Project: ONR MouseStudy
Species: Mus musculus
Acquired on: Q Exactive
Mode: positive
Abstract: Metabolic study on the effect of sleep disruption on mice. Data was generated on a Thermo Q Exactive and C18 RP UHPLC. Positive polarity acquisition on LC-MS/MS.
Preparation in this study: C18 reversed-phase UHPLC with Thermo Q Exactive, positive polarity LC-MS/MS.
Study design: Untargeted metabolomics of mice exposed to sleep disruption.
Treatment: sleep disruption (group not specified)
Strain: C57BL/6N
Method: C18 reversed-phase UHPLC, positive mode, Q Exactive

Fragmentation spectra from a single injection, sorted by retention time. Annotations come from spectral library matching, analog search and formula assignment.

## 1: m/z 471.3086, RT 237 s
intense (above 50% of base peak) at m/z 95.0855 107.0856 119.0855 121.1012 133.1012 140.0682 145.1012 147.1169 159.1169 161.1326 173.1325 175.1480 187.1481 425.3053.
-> Composition C29H43O5+; not identified further. Estimated probability 1.00.
Fragment ions: 95.0855 C7H11+; 107.0856 C8H11+; 119.0855 C9H11+; 121.1012 C9H13+; 133.1012 C10H13+; 145.1012 C11H13+; 147.1169 C11H15+; 159.1169 C12H15+; 161.1326 C12H17+; 173.1325 C13H17+; 175.1480 C13H19+; 187.1481 C14H19+; 425.3053 C28H41O3+ (loss of CH2O2)

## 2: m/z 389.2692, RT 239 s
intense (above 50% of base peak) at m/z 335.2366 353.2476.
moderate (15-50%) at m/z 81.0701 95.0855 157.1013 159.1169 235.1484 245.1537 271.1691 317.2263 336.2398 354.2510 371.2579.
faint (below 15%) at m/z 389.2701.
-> Composition C24H37O4+; not identified further. Class: Steroids and steroid derivatives. Estimated probability 1.00.
Fragment ions: 81.0701 C6H9+; 95.0855 C7H11+; 157.1013 C12H13+; 159.1169 C12H15+; 245.1537 C16H21O2+; 271.1691 C18H23O2+; 317.2263 C24H29+ (loss of H8O4); 335.2366 C24H31O+ (loss of 3 H2O); 353.2476 C24H33O2+ (loss of 2 H2O); 371.2579 C24H35O3+ (loss of H2O); 389.2701 C24H37O4+ precursor

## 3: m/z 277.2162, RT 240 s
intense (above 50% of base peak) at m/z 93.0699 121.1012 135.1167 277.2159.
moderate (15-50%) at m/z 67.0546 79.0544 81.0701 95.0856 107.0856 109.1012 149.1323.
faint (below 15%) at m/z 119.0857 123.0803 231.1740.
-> Composition C18H29O2+; not identified further. Estimated probability 1.00.
Fragment ions: 67.0546 C5H7+; 79.0544 C6H7+; 81.0701 C6H9+; 93.0699 C7H9+; 95.0856 C7H11+; 107.0856 C8H11+; 109.1012 C8H13+; 119.0857 C9H11+; 121.1012 C9H13+; 123.0803 C8H11O+; 135.1167 C10H15+; 149.1323 C11H17+; 231.1740 C16H23O+ (loss of C2H6O); 277.2159 C18H29O2+ precursor

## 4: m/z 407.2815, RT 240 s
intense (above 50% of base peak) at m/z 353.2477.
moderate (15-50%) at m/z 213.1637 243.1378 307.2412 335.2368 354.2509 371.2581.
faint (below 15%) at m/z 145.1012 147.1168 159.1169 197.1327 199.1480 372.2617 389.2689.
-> Neutral formula C24H38O5 ([M+H]+); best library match 3-alpha-7-beta-12-keto, SMILES CC(CCC(=O)O)C1CCC2C3C(O)CC4CC(O)CCC4(C)C3CC(=O)C12C. Compound class: Lipids and lipid-like molecules > Steroids and steroid derivatives.
Fragment ions: 145.1012 C11H13+; 147.1168 C11H15+; 159.1169 C12H15+; 197.1327 C15H17+; 199.1480 C15H19+; 213.1637 C16H21+; 307.2412 C23H31+; 335.2368 C24H31O+ (loss of H8O4); 353.2477 C24H33O2+ (loss of 3 H2O); 371.2581 C24H35O3+ (loss of 2 H2O); 389.2689 C24H37O4+ (loss of H2O)

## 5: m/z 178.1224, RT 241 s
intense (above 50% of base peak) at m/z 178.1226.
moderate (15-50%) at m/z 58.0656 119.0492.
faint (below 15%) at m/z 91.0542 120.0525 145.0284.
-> Composition C11H16NO+; not identified further. Class: Benzene and substituted derivatives. Estimated probability 1.00.
Fragment ions: 58.0656 C3H8N+; 91.0542 C7H7+ (loss of C4H9NO); 119.0492 C8H7O+ (loss of C3H9N); 178.1226 C11H16NO+ precursor
Ranked candidates for C11H16NO [M]+: (3-formylphenyl)methyl-trimethylazanium, C[N+](C)(C)Cc1cccc(C=O)c1, p=0.34; (2-formylphenyl)methyl-trimethylazanium, C[N+](C)(C)Cc1ccccc1C=O, p=0.27; trimethyl(phenacyl)azanium, C[N+](C)(C)CC(=O)c1ccccc1, p=0.16; (4-formylphenyl)methyl-trimethylazanium, C[N+](C)(C)Cc1ccc(C=O)cc1, p=0.04; something else, p=0.19

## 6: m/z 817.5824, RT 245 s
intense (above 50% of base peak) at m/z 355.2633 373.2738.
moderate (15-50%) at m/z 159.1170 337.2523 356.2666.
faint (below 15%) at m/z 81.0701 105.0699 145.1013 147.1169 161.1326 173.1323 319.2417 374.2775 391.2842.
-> Composition C48H81O10+; not identified further. Class: Steroids and steroid derivatives. Estimated probability 1.00.
Fragment ions: 81.0701 C6H9+; 105.0699 C8H9+; 145.1013 C11H13+; 147.1169 C11H15+; 159.1170 C12H15+; 161.1326 C12H17+; 173.1323 C13H17+; 319.2417 C24H31+; 337.2523 C24H33O+; 355.2633 C24H35O2+; 373.2738 C24H37O3+; 391.2842 C24H39O4+
Ranked candidates for C24H40O5 [2M+H]+: Muricholic acid, CC(CCC(=O)O)C1CCC2C3C(O)C(O)C4CC(O)CCC4(C)C3CCC12C, p=0.30; something else, p=0.70

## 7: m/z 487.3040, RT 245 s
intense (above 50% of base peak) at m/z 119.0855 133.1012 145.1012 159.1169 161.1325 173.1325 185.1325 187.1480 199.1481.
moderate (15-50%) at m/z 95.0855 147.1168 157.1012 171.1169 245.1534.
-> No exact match. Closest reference: ilexgeninA, CC1CCC2(C(=O)O)CCC3(C)C(=CCC4C5(C)CCC(O)C(C)(C(=O)O)C5CCC43C)C2C1(C)O ([M+H]+ 503.3367), shifted by -16.0313 (-CH4). Likely C29H42O6, observed as [M+H]+. The link is tentative.
Fragment ions: 95.0855 C7H11+; 119.0855 C9H11+; 133.1012 C10H13+; 145.1012 C11H13+; 147.1168 C11H15+; 157.1012 C12H13+; 159.1169 C12H15+; 161.1325 C12H17+; 171.1169 C13H15+; 173.1325 C13H17+; 185.1325 C14H17+; 187.1480 C14H19+; 199.1481 C15H19+

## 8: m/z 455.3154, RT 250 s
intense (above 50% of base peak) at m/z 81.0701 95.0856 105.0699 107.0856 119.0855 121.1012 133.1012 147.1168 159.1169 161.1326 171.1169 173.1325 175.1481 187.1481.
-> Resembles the [M+H-H2O]+ spectrum of Asiatic Acid (CC1CCC2(C(=O)O)CCC3(C)C(=CCC4C5(C)CC(O)C(O)C(C)(CO)C5CCC43C)C2C1C, m/z 471.3469); the precursor differs by -CH4. Ion formula C29H43O4+. The formula is firmer than the structure.
Fragment ions: 81.0701 C6H9+; 95.0856 C7H11+; 105.0699 C8H9+; 107.0856 C8H11+; 119.0855 C9H11+; 121.1012 C9H13+; 133.1012 C10H13+; 147.1168 C11H15+; 159.1169 C12H15+; 161.1326 C12H17+; 171.1169 C13H15+; 173.1325 C13H17+; 175.1481 C13H19+; 187.1481 C14H19+

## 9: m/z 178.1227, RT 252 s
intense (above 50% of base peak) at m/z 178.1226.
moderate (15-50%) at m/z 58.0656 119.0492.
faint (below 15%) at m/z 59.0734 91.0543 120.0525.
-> Composition C11H16NO+; not identified further. Class: Benzene and substituted derivatives. Estimated probability 1.00.
Fragment ions: 58.0656 C3H8N+; 91.0543 C7H7+ (loss of C4H9NO); 119.0492 C8H7O+ (loss of C3H9N); 178.1226 C11H16NO+ precursor
Ranked candidates for C11H16NO [M]+: (3-formylphenyl)methyl-trimethylazanium, C[N+](C)(C)Cc1cccc(C=O)c1, p=0.34; (2-formylphenyl)methyl-trimethylazanium, C[N+](C)(C)Cc1ccccc1C=O, p=0.27; trimethyl(phenacyl)azanium, C[N+](C)(C)CC(=O)c1ccccc1, p=0.16; (4-formylphenyl)methyl-trimethylazanium, C[N+](C)(C)Cc1ccc(C=O)cc1, p=0.04; something else, p=0.19

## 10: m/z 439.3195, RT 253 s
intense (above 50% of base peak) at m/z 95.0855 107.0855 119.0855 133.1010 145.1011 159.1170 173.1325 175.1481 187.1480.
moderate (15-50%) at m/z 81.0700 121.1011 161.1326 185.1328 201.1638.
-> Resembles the [M+H]+ spectrum of 3-Hydroxy-11-ursen-28,13-olide (CC1CCC23CCC4(C)C5(C)CCC6C(C)(C)C(O)CCC6(C)C5C=CC4(OC2=O)C3C1C, m/z 455.3520); the precursor differs by -CH4. So [M+H]+ of C29H42O3. The link is tentative.
Fragment ions: 81.0700 C6H9+; 95.0855 C7H11+; 107.0855 C8H11+; 119.0855 C9H11+; 121.1011 C9H13+; 133.1010 C10H13+; 145.1011 C11H13+; 159.1170 C12H15+; 161.1326 C12H17+; 173.1325 C13H17+; 175.1481 C13H19+; 185.1328 C14H17+; 187.1480 C14H19+; 201.1638 C15H21+

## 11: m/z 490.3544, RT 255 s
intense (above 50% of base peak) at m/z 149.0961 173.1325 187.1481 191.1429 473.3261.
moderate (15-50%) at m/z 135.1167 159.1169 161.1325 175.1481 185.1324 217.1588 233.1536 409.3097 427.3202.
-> Likely formula C29H44O5 ([M+NH4]+, ion C29H48NO5+). Estimated probability 0.93.
Fragment ions: 135.1167 C10H15+; 149.0961 C10H13O+; 159.1169 C12H15+; 161.1325 C12H17+; 173.1325 C13H17+; 175.1481 C13H19+; 185.1324 C14H17+; 187.1481 C14H19+; 191.1429 C13H19O+; 217.1588 C15H21O+; 233.1536 C15H21O2+; 409.3097 C28H41O2+ (loss of CH7NO3); 427.3202 C28H43O3+ (loss of CH5NO2); 473.3261 C29H45O5+ (loss of NH3)

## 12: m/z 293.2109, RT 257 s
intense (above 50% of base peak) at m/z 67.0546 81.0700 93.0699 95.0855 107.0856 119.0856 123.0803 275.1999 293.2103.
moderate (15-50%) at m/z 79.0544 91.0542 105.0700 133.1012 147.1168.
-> Composition C18H29O3+; not identified further. Class: Fatty Acyls. Estimated probability 1.00.
Fragment ions: 67.0546 C5H7+; 79.0544 C6H7+; 81.0700 C6H9+; 91.0542 C7H7+; 93.0699 C7H9+; 95.0855 C7H11+; 105.0700 C8H9+; 107.0856 C8H11+; 119.0856 C9H11+; 123.0803 C8H11O+; 133.1012 C10H13+; 147.1168 C11H15+; 275.1999 C18H27O2+ (loss of H2O); 293.2103 C18H29O3+ precursor

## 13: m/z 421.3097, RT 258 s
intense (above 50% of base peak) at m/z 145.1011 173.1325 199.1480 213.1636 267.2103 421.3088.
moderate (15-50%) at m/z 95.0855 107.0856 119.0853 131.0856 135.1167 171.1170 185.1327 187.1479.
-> Composition C29H41O2+; not identified further. Estimated probability 0.99.
Fragment ions: 95.0855 C7H11+; 107.0856 C8H11+; 119.0853 C9H11+; 131.0856 C10H11+; 135.1167 C10H15+; 145.1011 C11H13+; 171.1170 C13H15+; 173.1325 C13H17+; 185.1327 C14H17+; 187.1479 C14H19+; 199.1480 C15H19+; 213.1636 C16H21+; 267.2103 C20H27+; 421.3088 C29H41O2+ precursor

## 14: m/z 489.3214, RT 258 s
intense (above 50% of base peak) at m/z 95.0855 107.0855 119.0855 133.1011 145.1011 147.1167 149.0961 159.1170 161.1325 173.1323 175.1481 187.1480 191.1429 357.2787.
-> Composition C29H45O6+; not identified further. Estimated probability 0.99.
Fragment ions: 95.0855 C7H11+; 107.0855 C8H11+; 119.0855 C9H11+; 133.1011 C10H13+; 145.1011 C11H13+; 147.1167 C11H15+; 149.0961 C10H13O+; 159.1170 C12H15+; 161.1325 C12H17+; 173.1323 C13H17+; 175.1481 C13H19+; 187.1480 C14H19+; 191.1429 C13H19O+; 357.2787 C24H37O2+

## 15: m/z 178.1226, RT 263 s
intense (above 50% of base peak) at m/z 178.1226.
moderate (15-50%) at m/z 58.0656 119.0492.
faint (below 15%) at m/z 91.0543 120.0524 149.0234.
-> Composition C11H16NO+; not identified further. Class: Benzene and substituted derivatives. Estimated probability 1.00.
Fragment ions: 58.0656 C3H8N+; 91.0543 C7H7+ (loss of C4H9NO); 119.0492 C8H7O+ (loss of C3H9N); 178.1226 C11H16NO+ precursor
Ranked candidates for C11H16NO [M]+: (3-formylphenyl)methyl-trimethylazanium, C[N+](C)(C)Cc1cccc(C=O)c1, p=0.34; (2-formylphenyl)methyl-trimethylazanium, C[N+](C)(C)Cc1ccccc1C=O, p=0.27; trimethyl(phenacyl)azanium, C[N+](C)(C)CC(=O)c1ccccc1, p=0.16; (4-formylphenyl)methyl-trimethylazanium, C[N+](C)(C)Cc1ccc(C=O)cc1, p=0.04; something else, p=0.19

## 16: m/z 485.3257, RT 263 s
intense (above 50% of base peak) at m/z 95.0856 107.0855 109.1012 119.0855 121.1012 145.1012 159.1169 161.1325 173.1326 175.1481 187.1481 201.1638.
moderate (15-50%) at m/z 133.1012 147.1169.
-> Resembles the [M+H-H2O]+ spectrum of Asiatic Acid (CC1CCC2(C(=O)O)CCC3(C)C(=CCC4C5(C)CC(O)C(O)C(C)(CO)C5CCC43C)C2C1C, m/z 471.3469); the precursor differs by +O -H2. That gives C30H45O5+. Suggests CH2 oxidized to a carbonyl. Treat the relationship as a lead only.
Fragment ions: 95.0856 C7H11+; 107.0855 C8H11+; 109.1012 C8H13+; 119.0855 C9H11+; 121.1012 C9H13+; 133.1012 C10H13+; 145.1012 C11H13+; 147.1169 C11H15+; 159.1169 C12H15+; 161.1325 C12H17+; 173.1326 C13H17+; 175.1481 C13H19+; 187.1481 C14H19+; 201.1638 C15H21+

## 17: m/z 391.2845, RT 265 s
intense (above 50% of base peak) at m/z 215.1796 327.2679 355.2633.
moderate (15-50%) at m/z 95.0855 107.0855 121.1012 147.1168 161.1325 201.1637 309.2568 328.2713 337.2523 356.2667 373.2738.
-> [M+H]+ of 12-Ketolithocholic acid (C24H38O4); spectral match. CC(CCC(=O)O)C1CCC2C3CCC4CC(O)CCC4(C)C3CC(=O)C12C. Compound class: Lipids and lipid-like molecules / Steroids and steroid derivatives.
Fragment ions: 95.0855 C7H11+; 107.0855 C8H11+; 121.1012 C9H13+; 147.1168 C11H15+; 161.1325 C12H17+; 201.1637 C15H21+; 215.1796 C16H23+; 309.2568 C23H33+ (loss of CH6O4); 327.2679 C23H35O+ (loss of CH2O2 + H2O); 337.2523 C24H33O+ (loss of 3 H2O); 355.2633 C24H35O2+ (loss of 2 H2O); 373.2738 C24H37O3+ (loss of H2O)

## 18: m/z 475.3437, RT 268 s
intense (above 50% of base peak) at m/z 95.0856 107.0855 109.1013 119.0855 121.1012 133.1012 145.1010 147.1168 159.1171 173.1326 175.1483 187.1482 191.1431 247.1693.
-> Level 3: related to the [M+H]+ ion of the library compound, CC(C(O)C=CC(C)(C)O)C1CCC2(C)C3C(=O)C=C4C(CCC(O)C4(C)C)C3(C)CCC12C, with +O -CH2 (+1.9793 Da). Formula C29H46O5, [M+H]+. The formula is firmer than the structure.
Fragment ions: 95.0856 C7H11+; 107.0855 C8H11+; 109.1013 C8H13+; 119.0855 C9H11+; 121.1012 C9H13+; 133.1012 C10H13+; 145.1010 C11H13+; 147.1168 C11H15+; 159.1171 C12H15+; 173.1326 C13H17+; 175.1483 C13H19+; 187.1482 C14H19+; 191.1431 C13H19O+

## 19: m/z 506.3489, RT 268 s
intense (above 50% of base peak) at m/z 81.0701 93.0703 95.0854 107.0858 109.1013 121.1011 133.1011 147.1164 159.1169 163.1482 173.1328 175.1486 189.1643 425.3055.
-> Level 4: C29H48NO6+.
Fragment ions: 81.0701 C6H9+; 93.0703 C7H9+; 95.0854 C7H11+; 107.0858 C8H11+; 109.1013 C8H13+; 121.1011 C9H13+; 133.1011 C10H13+; 147.1164 C11H15+; 159.1169 C12H15+; 163.1482 C12H19+; 173.1328 C13H17+; 175.1486 C13H19+; 189.1643 C14H21+; 425.3055 C28H41O3+ (loss of CH7NO3)

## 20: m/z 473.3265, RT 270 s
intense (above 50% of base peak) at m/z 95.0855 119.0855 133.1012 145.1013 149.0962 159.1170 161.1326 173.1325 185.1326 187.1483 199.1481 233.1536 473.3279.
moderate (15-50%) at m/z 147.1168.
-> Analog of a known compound (C=C(C)C1CCC2(C(=O)O)CCC3(C)C(CCC4C5(C)CCC(=O)C(C)(C)C5C(O)CC43C)C12); mass difference +1.9793, +O -CH2. Likely C29H44O5, observed as [M+H]+. Treat the relationship as a lead only.
Fragment ions: 95.0855 C7H11+; 119.0855 C9H11+; 133.1012 C10H13+; 145.1013 C11H13+; 147.1168 C11H15+; 149.0962 C10H13O+; 159.1170 C12H15+; 161.1326 C12H17+; 173.1325 C13H17+; 185.1326 C14H17+; 187.1483 C14H19+; 199.1481 C15H19+; 233.1536 C15H21O2+; 473.3279 C29H45O5+ precursor

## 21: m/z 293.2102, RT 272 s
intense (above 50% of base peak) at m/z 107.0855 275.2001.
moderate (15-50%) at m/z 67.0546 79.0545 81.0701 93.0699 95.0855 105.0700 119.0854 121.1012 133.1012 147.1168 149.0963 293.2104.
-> Composition C18H29O3+; not identified further. Class: Fatty Acyls. Estimated probability 1.00.
Fragment ions: 67.0546 C5H7+; 79.0545 C6H7+; 81.0701 C6H9+; 93.0699 C7H9+; 95.0855 C7H11+; 105.0700 C8H9+; 107.0855 C8H11+; 119.0854 C9H11+; 121.1012 C9H13+; 133.1012 C10H13+; 147.1168 C11H15+; 149.0963 C10H13O+; 275.2001 C18H27O2+ (loss of H2O); 293.2104 C18H29O3+ precursor

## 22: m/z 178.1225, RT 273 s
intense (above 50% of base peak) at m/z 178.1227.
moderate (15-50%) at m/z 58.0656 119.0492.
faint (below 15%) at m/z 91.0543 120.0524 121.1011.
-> Composition C11H16NO+; not identified further. Class: Benzene and substituted derivatives. Estimated probability 1.00.
Fragment ions: 58.0656 C3H8N+; 91.0543 C7H7+ (loss of C4H9NO); 119.0492 C8H7O+ (loss of C3H9N); 121.1011 C9H13+ (loss of C2H3NO); 178.1227 C11H16NO+ precursor
Ranked candidates for C11H16NO [M]+: (3-formylphenyl)methyl-trimethylazanium, C[N+](C)(C)Cc1cccc(C=O)c1, p=0.34; (2-formylphenyl)methyl-trimethylazanium, C[N+](C)(C)Cc1ccccc1C=O, p=0.27; trimethyl(phenacyl)azanium, C[N+](C)(C)CC(=O)c1ccccc1, p=0.16; (4-formylphenyl)methyl-trimethylazanium, C[N+](C)(C)Cc1ccc(C=O)cc1, p=0.04; something else, p=0.19

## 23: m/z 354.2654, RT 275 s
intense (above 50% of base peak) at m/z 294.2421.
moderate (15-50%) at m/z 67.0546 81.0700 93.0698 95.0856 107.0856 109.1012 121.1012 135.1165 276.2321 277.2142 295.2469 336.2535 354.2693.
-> Composition C20H36NO4+; not identified further. Estimated probability 1.00.
Fragment ions: 67.0546 C5H7+; 81.0700 C6H9+; 93.0698 C7H9+; 95.0856 C7H11+; 107.0856 C8H11+; 109.1012 C8H13+; 121.1012 C9H13+; 135.1165 C10H15+; 276.2321 C18H30NO+ (loss of C2H6O3); 294.2421 C18H32NO2+ (loss of C2H4O2); 336.2535 C20H34NO3+ (loss of H2O)

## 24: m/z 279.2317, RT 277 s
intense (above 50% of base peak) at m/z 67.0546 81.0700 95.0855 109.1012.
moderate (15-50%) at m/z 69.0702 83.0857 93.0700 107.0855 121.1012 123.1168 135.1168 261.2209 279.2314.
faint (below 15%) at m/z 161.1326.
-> Composition C18H31O2+; not identified further. Class: Fatty Acyls. May be an in-source fragment. Estimated probability 1.00.
Fragment ions: 67.0546 C5H7+; 69.0702 C5H9+; 81.0700 C6H9+; 83.0857 C6H11+; 93.0700 C7H9+; 95.0855 C7H11+; 107.0855 C8H11+; 109.1012 C8H13+; 121.1012 C9H13+; 123.1168 C9H15+; 135.1168 C10H15+; 161.1326 C12H17+; 261.2209 C18H29O+ (loss of H2O); 279.2314 C18H31O2+ precursor

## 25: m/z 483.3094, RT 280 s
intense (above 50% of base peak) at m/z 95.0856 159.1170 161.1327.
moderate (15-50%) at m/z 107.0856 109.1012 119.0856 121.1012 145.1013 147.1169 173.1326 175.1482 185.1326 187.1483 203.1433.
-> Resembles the [M+H]+ spectrum of a known compound (C#CCOC(=O)C1(C)CCC2(C)CCC3(C)C(=C2C1)CC(=O)C1C2(C)CCC(OC(C)=O)C(C)(C)C2CCC13C, m/z 551.3731); the precursor differs by -C5H8. That gives C30H42O5 ([M+H]+). The scaffold is a hypothesis.
Fragment ions: 95.0856 C7H11+; 107.0856 C8H11+; 109.1012 C8H13+; 119.0856 C9H11+; 121.1012 C9H13+; 145.1013 C11H13+; 147.1169 C11H15+; 159.1170 C12H15+; 161.1327 C12H17+; 173.1326 C13H17+; 175.1482 C13H19+; 185.1326 C14H17+; 187.1483 C14H19+; 203.1433 C14H19O+

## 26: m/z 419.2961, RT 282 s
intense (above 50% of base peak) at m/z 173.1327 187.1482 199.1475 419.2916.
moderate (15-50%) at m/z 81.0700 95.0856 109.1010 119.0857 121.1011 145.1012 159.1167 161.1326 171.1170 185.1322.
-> Composition C29H39O2+; not identified further. Estimated probability 0.91.
Fragment ions: 81.0700 C6H9+; 95.0856 C7H11+; 109.1010 C8H13+; 119.0857 C9H11+; 121.1011 C9H13+; 145.1012 C11H13+; 159.1167 C12H15+; 161.1326 C12H17+; 171.1170 C13H15+; 173.1327 C13H17+; 185.1322 C14H17+; 187.1482 C14H19+; 199.1475 C15H19+; 419.2916 C29H39O2+ precursor

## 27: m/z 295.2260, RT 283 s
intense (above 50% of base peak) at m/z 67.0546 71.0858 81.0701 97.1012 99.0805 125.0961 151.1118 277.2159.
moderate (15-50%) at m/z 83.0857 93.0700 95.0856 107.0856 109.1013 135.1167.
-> Composition C18H31O3+; not identified further. Estimated probability 1.00.
Fragment ions: 67.0546 C5H7+; 71.0858 C5H11+; 81.0701 C6H9+; 83.0857 C6H11+; 93.0700 C7H9+; 95.0856 C7H11+; 97.1012 C7H13+; 99.0805 C6H11O+; 107.0856 C8H11+; 109.1013 C8H13+; 125.0961 C8H13O+; 135.1167 C10H15+; 151.1118 C10H15O+; 277.2159 C18H29O2+ (loss of H2O)

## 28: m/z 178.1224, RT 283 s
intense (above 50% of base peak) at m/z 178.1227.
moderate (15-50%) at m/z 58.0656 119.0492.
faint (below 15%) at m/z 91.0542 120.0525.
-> Composition C11H16NO+; not identified further. Class: Benzene and substituted derivatives. Estimated probability 1.00.
Fragment ions: 58.0656 C3H8N+; 91.0542 C7H7+ (loss of C4H9NO); 119.0492 C8H7O+ (loss of C3H9N); 178.1227 C11H16NO+ precursor
Ranked candidates for C11H16NO [M]+: (3-formylphenyl)methyl-trimethylazanium, C[N+](C)(C)Cc1cccc(C=O)c1, p=0.34; (2-formylphenyl)methyl-trimethylazanium, C[N+](C)(C)Cc1ccccc1C=O, p=0.27; trimethyl(phenacyl)azanium, C[N+](C)(C)CC(=O)c1ccccc1, p=0.16; (4-formylphenyl)methyl-trimethylazanium, C[N+](C)(C)Cc1ccc(C=O)cc1, p=0.04; something else, p=0.19

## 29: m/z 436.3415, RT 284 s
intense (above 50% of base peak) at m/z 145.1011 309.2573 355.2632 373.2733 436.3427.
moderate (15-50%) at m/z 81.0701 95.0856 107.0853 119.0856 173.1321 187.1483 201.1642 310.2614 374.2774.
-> Composition C26H46NO4+; not identified further. Class: Steroids and steroid derivatives. Estimated probability 0.91.
Fragment ions: 81.0701 C6H9+; 95.0856 C7H11+; 107.0853 C8H11+; 119.0856 C9H11+; 145.1011 C11H13+; 173.1321 C13H17+; 187.1483 C14H19+; 201.1642 C15H21+; 309.2573 C23H33+; 355.2632 C24H35O2+ (loss of C2H11NO2); 373.2733 C24H37O3+ (loss of C2H9NO); 436.3427 C26H46NO4+ precursor

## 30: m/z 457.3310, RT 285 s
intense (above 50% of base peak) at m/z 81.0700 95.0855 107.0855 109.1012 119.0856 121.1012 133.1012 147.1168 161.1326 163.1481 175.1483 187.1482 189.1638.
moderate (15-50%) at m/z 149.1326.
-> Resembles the [M+H]+ spectrum of Betulonic acid (C=C(C)C1CCC2(C(=O)O)CCC3(C)C(CCC4C5(C)CCC(=O)C(C)(C)C5CCC43C)C12, m/z 455.3520); the precursor differs by +O -CH2. Ion C29H45O4+, neutral C29H44O4. Treat the relationship as a lead only.
Fragment ions: 81.0700 C6H9+; 95.0855 C7H11+; 107.0855 C8H11+; 109.1012 C8H13+; 119.0856 C9H11+; 121.1012 C9H13+; 133.1012 C10H13+; 147.1168 C11H15+; 149.1326 C11H17+; 161.1326 C12H17+; 163.1481 C12H19+; 175.1483 C13H19+; 187.1482 C14H19+; 189.1638 C14H21+
